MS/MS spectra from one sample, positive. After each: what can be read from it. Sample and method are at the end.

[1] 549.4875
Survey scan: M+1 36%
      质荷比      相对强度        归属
   55.054        27   C4H7+
   57.070        79   C4H9+
   67.054        47   C5H7+
   69.070        50   C5H9+
   71.085        85  C5H11+
   79.054        17   C6H7+
   81.070        97   C6H9+
   83.085        93  C6H11+
   85.101        58  C6H13+
   92.006        19
   92.011        47
   93.036        21
   95.085       100  C7H11+
   97.101        61  C7H13+
  102.128        43
  107.085        23  C8H11+
  109.101        43  C8H13+
  118.937        17
  121.101        35  C9H13+
  135.117        33 C10H15+
  158.182        17
  251.720        18
  482.981        23
  549.483        93 C35H65O4+ precursor
Assignment: Ion C35H65O4+, likely [M+H-H2O]+ of C35H66O5; structure open. (p = 0.93). Eluted at 22.5 min. CE 30.

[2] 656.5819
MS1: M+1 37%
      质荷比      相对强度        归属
   55.054        12   C4H7+
   57.070       100   C4H9+
   65.930        13
   67.054        29   C5H7+
   71.085        64  C5H11+
   81.070        40   C6H9+
   83.085        15  C6H11+
   85.064        19  C5H9O+
   85.101        34  C6H13+
   92.006        18
   92.011        48
   95.086        78  C7H11+
  109.101        52  C8H13+
  123.116        20  C9H15+
  127.112        36 C8H15O+
  185.892        17
  197.048        17
  211.205        27 C14H27O+
  239.236        16 C16H31O+
  383.313        50
  397.040        17
  411.343        96
  467.412        28
  495.441        65
Assignment: Ion C39H78NO6+, likely [M+NH4]+ of C39H74O6; structure open. Class: Glycerolipids. (p = 0.96). Eluted at 22.3 min. CE 30.

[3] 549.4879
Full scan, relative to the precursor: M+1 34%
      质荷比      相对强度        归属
   55.054        21   C4H7+
   57.070        78   C4H9+
   67.054        36   C5H7+
   69.070        64   C5H9+
   71.085        49  C5H11+
   75.955         9
   79.054        15   C6H7+
   81.070        90   C6H9+
   83.085        61  C6H11+
   85.101        47  C6H13+
   88.111        10
   92.010        23
   93.070        17   C7H9+
   95.085       100  C7H11+
   97.101        49  C7H13+
  102.128        26
  109.101        39  C8H13+
  115.142        10
  121.101        28  C9H13+
  123.117        35  C9H15+
  125.132        11  C9H17+
  132.124         9
  135.117        33 C10H15+
  137.133        17 C10H17+
  237.223        14
  256.872        10
  453.435        10
  549.484        87 C35H65O4+ precursor
Assignment: Ion C35H65O4+, likely [M+H-H2O]+ of C35H66O5; structure open. Class: Glycerolipids. (p = 0.94). Eluted at 22.4 min. CE 30.

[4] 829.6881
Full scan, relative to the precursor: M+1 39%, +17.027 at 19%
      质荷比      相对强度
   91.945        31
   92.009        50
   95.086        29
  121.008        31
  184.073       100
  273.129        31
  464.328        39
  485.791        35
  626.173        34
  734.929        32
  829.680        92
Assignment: Unknown. Eluted at 22.4 min. CE 30.

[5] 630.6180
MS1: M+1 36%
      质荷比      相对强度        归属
   51.061         3
   92.008         4
  144.010         4
  252.267         9 C17H34N+
  264.268       100 C18H34N+
  282.279        16 C18H36NO+
  428.388         5
Assignment: [M+H-H2O]+ of Cer 18:1;O2/24:1, C42H81NO3 (rule-based lipid annotation). Eluted at 22.4 min. CE 30.

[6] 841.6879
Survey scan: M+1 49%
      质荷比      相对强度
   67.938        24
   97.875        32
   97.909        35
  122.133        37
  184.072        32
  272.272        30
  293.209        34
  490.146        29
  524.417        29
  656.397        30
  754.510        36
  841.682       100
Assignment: No confident match or formula. Eluted at 22.5 min. CE 30.

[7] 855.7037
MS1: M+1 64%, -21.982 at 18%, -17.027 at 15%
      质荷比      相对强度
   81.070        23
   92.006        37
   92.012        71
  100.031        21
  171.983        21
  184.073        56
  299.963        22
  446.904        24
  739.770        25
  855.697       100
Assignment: Unknown. Eluted at 22.5 min. CE 30.

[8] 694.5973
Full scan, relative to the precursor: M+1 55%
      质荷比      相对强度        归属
   55.054        10   C4H7+
   57.034        21  C3H5O+
   57.070        22   C4H9+
   67.054        15   C5H7+
   69.070        19   C5H9+
   71.049        13  C4H7O+
   71.085        11  C5H11+
   81.070        28   C6H9+
   83.085        31  C6H11+
   88.112        10
   92.009        13
   95.085        41  C7H11+
   97.101        18  C7H13+
  102.127        55
  109.101        16  C8H13+
  111.117         9  C8H15+
  121.102        18  C9H13+
  135.117        15 C10H15+
  149.133        12 C11H17+
  265.252         9 C18H33O+
  395.315       100 C24H43O4+
  397.328        11
  407.314         9 C25H43O4+
  409.329         9 C25H45O4+
  421.329        13 C26H45O4+
  423.346        12 C26H47O4+
  575.500        10
  603.535        16 C42H69NO+•
Assignment: Composition C42H80NO6+; not identified further. Class: Glycerolipids. (p = 0.96). Eluted at 22.4 min. CE 30.

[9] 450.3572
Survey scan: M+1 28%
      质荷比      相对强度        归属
   60.081       100 C3H10N+
   92.008         5
  149.023        10 C8H5O3+
Assignment: Composition C27H48NO4+; not identified further. (p = 0.97). Eluted at 22.5 min. CE 30.

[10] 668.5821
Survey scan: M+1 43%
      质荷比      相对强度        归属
   55.054         7   C4H7+
   57.034        44  C3H5O+
   57.070        30   C4H9+
   67.054        21   C5H7+
   69.070        25   C5H9+
   71.049         9  C4H7O+
   71.085        27  C5H11+
   81.070        39   C6H9+
   83.085        30  C6H11+
   85.101        14  C6H13+
   95.085        44  C7H11+
   97.101        25  C7H13+
  109.101        24  C8H13+
  111.116        13  C8H15+
  121.101        20  C9H13+
  123.116        10  C9H15+
  135.117        16 C10H15+
  149.133        10 C11H17+
  237.220         7 C16H29O+
  239.237         9 C16H31O+
  265.254        16
  367.284        34 C22H39O4+
  369.299        86 C22H41O4+
  381.297        19
  383.315        10 C23H43O4+
  395.315       100 C24H43O4+
  397.329        24 C24H45O4+
  577.517        46 C37H69O4+ (C3H9NO2 lost)
Assignment: Tentative composition C40H78NO6+. Eluted at 22.4 min. CE 30.

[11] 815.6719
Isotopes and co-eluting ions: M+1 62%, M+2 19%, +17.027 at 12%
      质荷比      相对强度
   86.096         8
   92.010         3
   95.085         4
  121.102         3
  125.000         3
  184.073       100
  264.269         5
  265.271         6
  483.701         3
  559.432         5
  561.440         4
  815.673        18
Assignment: Unknown. Eluted at 22.4 min. CE 30.

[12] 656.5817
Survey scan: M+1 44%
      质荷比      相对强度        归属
   57.070        47   C4H9+
   67.054        10   C5H7+
   69.070        14   C5H9+
   71.049         4
   71.085        82  C5H11+
   81.070        21   C6H9+
   83.085        18  C6H11+
   85.101        29  C6H13+
   92.009         5
   95.085        40  C7H11+
   97.101        12  C7H13+
   99.080        56 C6H11O+
  109.101        26  C8H13+
  111.116         7  C8H15+
  123.117        13  C9H15+
  137.132         5 C10H17+
  211.206        15 C14H27O+
  225.221         3
  239.237        12 C16H31O+
  383.314       100 C23H43O4+
  397.329        15 C24H45O4+
  411.344        72 C25H47O4+
  523.469        66 C33H63O4+ (C6H15NO2 lost)
  551.504         4
Assignment: triacylglycerol; TG 36:0; C39H74O6; [M+NH4]+. Eluted at 22.5 min. CE 30.

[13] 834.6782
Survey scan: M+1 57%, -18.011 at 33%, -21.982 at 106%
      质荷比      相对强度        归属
   67.054        16   C5H7+
   69.070        21   C5H9+
   79.054        12   C6H7+
   81.070        36   C6H9+
   83.086        13  C6H11+
   85.101        15  C6H13+
   92.008        16
   93.070        17   C7H9+
   95.086        46  C7H11+
   97.101        23  C7H13+
  107.086        12  C8H11+
  109.101        21  C8H13+
  121.101        14  C9H13+
  135.117        18 C10H15+
  137.085        14
  166.065        13 C12H8N+
  184.811        13
  457.229        14
  486.471        17
  547.470        41
  549.485        31
  563.467        21 C35H63O5+
  696.511        20
  834.677       100 C48H93NNaO8+ precursor
Assignment: [M+Na]+ of HexCer 42:1;O2, C48H93NO8. This ion alone may not settle the call. (p = 0.91). Eluted at 22.5 min. CE 30.

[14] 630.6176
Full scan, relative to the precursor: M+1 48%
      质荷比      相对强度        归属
  250.253        10 C17H32N+
  262.252       100 C18H32N+
  280.264        13 C18H34NO+
Assignment: Composition C42H80NO2+; not identified further. (p = 1.00). Eluted at 22.5 min. CE 30.

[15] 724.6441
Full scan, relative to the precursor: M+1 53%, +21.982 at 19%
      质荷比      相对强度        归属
   57.070         7   C4H9+
   60.081       100 C3H10N+
   65.989         3
   74.096        58 C4H12N+
   79.966         4
   92.009        15
  102.128        20 C6H16N+
  117.115         4
  311.327         4
  342.952         4
Assignment: Tentative composition C44H86NO6+. (p = 0.56). Eluted at 22.4 min. CE 30.

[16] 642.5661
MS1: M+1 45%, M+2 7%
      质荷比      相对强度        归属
   57.034        20  C3H5O+
   57.070        24   C4H9+
   67.054         5   C5H7+
   69.070         4   C5H9+
   71.085        22  C5H11+
   81.070        10   C6H9+
   83.085        14  C6H11+
   85.101        15  C6H13+
   92.009         6
   95.085        23  C7H11+
   97.101         7  C7H13+
  109.101        15  C8H13+
  123.116         7  C9H15+
  239.237         9 C16H31O+
  341.269         4
  355.283         8 C21H39O4+
  369.299       100 C22H41O4+
  383.315         5 C23H43O4+
  551.501        20 C35H67O4+ (C3H9NO2 lost)
Assignment: Ion C38H76NO6+, likely [M+NH4]+ of C38H72O6; structure open. Class: Glycerolipids. (p = 0.96). Eluted at 22.5 min. CE 30.

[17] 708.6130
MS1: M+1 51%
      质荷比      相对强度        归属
   55.054        12   C4H7+
   57.070        21   C4H9+
   67.054        22   C5H7+
   69.070        25   C5H9+
   71.049        15  C4H7O+
   71.085        29  C5H11+
   81.070        35   C6H9+
   83.085        29  C6H11+
   85.065        12  C5H9O+
   93.070         9   C7H9+
   95.085        36  C7H11+
   97.101        23  C7H13+
   99.080        28 C6H11O+
  107.085        15  C8H11+
  109.101        25  C8H13+
  111.116         9  C8H15+
  121.101        27  C9H13+
  135.117        31 C10H15+
  149.133        10 C11H17+
  265.252        16 C18H33O+
  409.330       100 C25H45O4+
  423.347        19 C26H47O4+
  435.347        10 C27H47O4+
  437.361        50 C27H49O4+
  521.455        14 C33H61O4+ (C10H21NO2 lost)
  575.502        19 C37H67O4+ (C6H15NO2 lost)
  589.520        11
  603.531        12
Assignment: Ion C43H82NO6+, likely [M+NH4]+ of C43H78O6; structure open. Class: Glycerolipids. (p = 0.98). Eluted at 22.5 min. CE 30.

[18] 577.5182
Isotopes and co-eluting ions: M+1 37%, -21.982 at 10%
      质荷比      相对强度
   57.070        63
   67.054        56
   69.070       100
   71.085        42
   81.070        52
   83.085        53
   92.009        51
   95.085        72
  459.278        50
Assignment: No confident match or formula. Eluted at 22.4 min. CE 30.

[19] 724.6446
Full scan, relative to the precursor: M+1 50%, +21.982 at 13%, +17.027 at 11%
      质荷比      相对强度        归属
   60.081       100 C3H10N+
   74.097         3
   88.112         6 C5H14N+
   92.006         5
   92.012         6
  102.128         4
  175.187         3
  491.455         3
  504.761         3
Assignment: Tentative composition C44H86NO6+. (p = 0.56). Eluted at 22.5 min. CE 30.

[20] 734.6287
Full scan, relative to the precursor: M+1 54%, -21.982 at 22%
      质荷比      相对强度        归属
   55.054        10   C4H7+
   57.070         8   C4H9+
   67.054        31   C5H7+
   69.070        30   C5H9+
   71.085         6  C5H11+
   79.054        12   C6H7+
   81.070        38   C6H9+
   83.085        27  C6H11+
   92.008         8
   93.070        22   C7H9+
   95.085        25  C7H11+
   97.101        21  C7H13+
  107.085        21  C8H11+
  109.101        20  C8H13+
  111.117         9  C8H15+
  121.101        27  C9H13+
  123.117        10  C9H15+
  127.111         5 C8H15O+
  135.117        46 C10H15+
  137.132         5 C10H17+
  149.132        10 C11H17+
  209.190         7 C14H25O+
  237.221        18 C16H29O+
  311.258        10 C19H35O3+
  463.376       100 C29H51O4+
  491.409        24 C31H55O4+
  519.442        13
  547.469        39
Assignment: Level 3: TG 42:3 | C45H80O6 | [M+NH4]+. Eluted at 22.4 min. CE 30.

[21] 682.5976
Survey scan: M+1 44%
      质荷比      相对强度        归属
   55.054         8   C4H7+
   57.070        51   C4H9+
   67.054        13   C5H7+
   69.070        27   C5H9+
   71.049        31  C4H7O+
   71.085        42  C5H11+
   81.070        37   C6H9+
   83.085        31  C6H11+
   85.065        18  C5H9O+
   85.101        15  C6H13+
   95.085        45  C7H11+
   97.101        22  C7H13+
   99.080        28 C6H11O+
  109.101        28  C8H13+
  121.101        15  C9H13+
  123.117        14  C9H15+
  135.117        15 C10H15+
  239.237         9
  265.252         8 C18H33O+
  383.315        53 C23H43O4+
  395.317         8
  397.328         8
  409.330       100 C25H45O4+
  411.344        36
  423.343         8
  549.486        25 C35H65O4+ (C6H15NO2 lost)
  563.499        18
  577.517        28 C37H69O4+ (C4H11NO2 lost)
Assignment: triacylglycerol; TG 38:1; C41H76O6; [M+NH4]+. Sum composition; the individual chains are not resolved. Eluted at 22.5 min. CE 30.

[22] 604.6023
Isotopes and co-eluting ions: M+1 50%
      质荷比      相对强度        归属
   57.070         4
   59.953         3
   98.984        26
  121.102         5  C9H13+
  236.237        17 C16H30N+
  250.254        13
  251.749         5
  252.266         5
  264.268       100 C18H34N+
  282.279        12 C18H36NO+
  296.812         6
  346.022         5
  454.921         5
  545.467         5
Assignment: [M+H-H2O]+ of Cer 18:1;O2/22:0, C40H79NO3 (rule-based lipid annotation). Eluted at 22.5 min. CE 30.

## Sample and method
Organism: Mus musculus
Mass spectrometer: Thermo Q Exactive Orbitrap
Genotype: wild type
Dose: 100 uM
Material: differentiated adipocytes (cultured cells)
Strain: 3T3-L1
Treatment: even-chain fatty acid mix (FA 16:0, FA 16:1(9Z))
Time: 96 h
Data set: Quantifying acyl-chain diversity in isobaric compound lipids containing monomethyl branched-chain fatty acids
